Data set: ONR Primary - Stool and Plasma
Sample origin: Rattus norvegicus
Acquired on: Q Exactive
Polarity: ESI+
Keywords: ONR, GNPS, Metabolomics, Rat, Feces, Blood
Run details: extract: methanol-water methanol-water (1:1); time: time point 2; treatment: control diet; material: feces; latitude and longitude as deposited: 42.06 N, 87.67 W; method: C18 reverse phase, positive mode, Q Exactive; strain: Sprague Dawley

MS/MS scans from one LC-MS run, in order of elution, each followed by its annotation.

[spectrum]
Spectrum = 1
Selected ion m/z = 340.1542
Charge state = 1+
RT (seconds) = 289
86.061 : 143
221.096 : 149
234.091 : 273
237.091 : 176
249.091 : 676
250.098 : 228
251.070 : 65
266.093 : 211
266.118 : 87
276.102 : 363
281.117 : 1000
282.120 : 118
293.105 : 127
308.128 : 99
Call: Likely formula C20H21NO4 ([M+H]+, ion C20H22NO4+).
Structure candidates for C20H21NO4 [M+H]+, most likely first: N-Acetylstepharine, COc1cc2c3c(c1OC)C1(C=CC(=O)C=C1)CC3N(C(C)=O)CC2: 11%; COc1c(O)c2c3c(c1OC)-c1ccccc1CC3N(C(C)=O)CC2 (in silico): 4%; COC1=CC=C2C3Cc4ccc(OC)c5c4C2(CCN3C(C)=O)C1O5 (in silico): 3%; none of these: 82%
Peak assignments: 308.128 = C19H18NO3+; 293.105 = C18H15NO3+•; 281.117 = C18H17O3+; 276.102 = C18H14NO2+; 266.118 = C17H16NO2+; 266.093 = C17H14O3+•; 249.091 = C17H13O2+; 237.091 = C16H13O2+; 234.091 = C16H12NO+; 221.096 = C16H13O+; 86.061 = C4H8NO+

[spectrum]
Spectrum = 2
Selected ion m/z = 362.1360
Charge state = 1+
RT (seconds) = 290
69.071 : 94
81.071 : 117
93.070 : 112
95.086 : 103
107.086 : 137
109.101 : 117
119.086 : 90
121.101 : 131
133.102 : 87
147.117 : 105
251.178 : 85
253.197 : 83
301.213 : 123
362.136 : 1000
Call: Likely formula C20H21NO4 ([M+Na]+, ion C20H21NNaO4+). Another ion of the same compound would help confirm this.
Peak assignments: 362.136 = C20H21NNaO4+ (precursor); 147.117 = C11H15+; 133.102 = C10H13+; 121.101 = C9H13+; 119.086 = C9H11+; 109.101 = C8H13+; 107.086 = C8H11+; 95.086 = C7H11+; 93.070 = C7H9+; 81.071 = C6H9+; 69.071 = C5H9+

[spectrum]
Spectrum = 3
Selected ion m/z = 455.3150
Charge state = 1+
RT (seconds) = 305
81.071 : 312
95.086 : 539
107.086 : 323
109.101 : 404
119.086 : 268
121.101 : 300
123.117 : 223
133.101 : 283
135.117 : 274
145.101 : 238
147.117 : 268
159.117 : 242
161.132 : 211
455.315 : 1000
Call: Composition C29H43O4+; not identified further.
Peak assignments: 455.315 = C29H43O4+ (precursor); 161.132 = C12H17+; 159.117 = C12H15+; 147.117 = C11H15+; 145.101 = C11H13+; 135.117 = C10H15+; 133.101 = C10H13+; 123.117 = C9H15+; 121.101 = C9H13+; 119.086 = C9H11+; 109.101 = C8H13+; 107.086 = C8H11+; 95.086 = C7H11+; 81.071 = C6H9+

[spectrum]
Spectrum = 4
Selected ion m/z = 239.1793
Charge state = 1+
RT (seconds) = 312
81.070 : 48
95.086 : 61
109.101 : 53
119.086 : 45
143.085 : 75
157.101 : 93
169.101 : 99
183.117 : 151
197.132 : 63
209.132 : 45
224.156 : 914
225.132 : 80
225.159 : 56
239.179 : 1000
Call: Ion formula probably C18H23+.
Peak assignments: 239.179 = C18H23+ (precursor); 224.156 = C17H20+•; 209.132 = C16H17+; 197.132 = C15H17+; 183.117 = C14H15+; 169.101 = C13H13+; 157.101 = C12H13+; 143.085 = C11H11+; 119.086 = C9H11+; 109.101 = C8H13+; 95.086 = C7H11+; 81.070 = C6H9+

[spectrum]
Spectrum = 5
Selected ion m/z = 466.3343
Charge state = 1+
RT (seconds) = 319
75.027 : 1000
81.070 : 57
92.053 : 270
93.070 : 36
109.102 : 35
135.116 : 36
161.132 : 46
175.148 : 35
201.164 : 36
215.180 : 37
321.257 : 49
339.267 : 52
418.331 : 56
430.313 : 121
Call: Likely formula C27H47NO3S ([M+H]+, ion C27H48NO3S+).
Structure candidates for C27H47NO3S [M+H]+, most likely first: CSCCNC(=O)CCC(C)C1CCC2C3CCC4CC(O)CCC4(C)C3CC(O)C12C: 16%; CSCCNC(=O)CCC(C)C1CCC2C3C(O)CC4CC(O)CCC4(C)C3CCC12C: 11%; CSCCNC(=O)CCC(C)C1CCC2C3CC(O)C4CC(O)CCC4(C)C3CCC12C (in silico): 3%; none of these: 70%
Peak assignments: 430.313 = C27H44NOS+; 418.331 = C26H44NO3+; 321.257 = C24H33+; 161.132 = C12H17+; 92.053 = C3H10NS+; 81.070 = C6H9+; 75.027 = C3H7S+
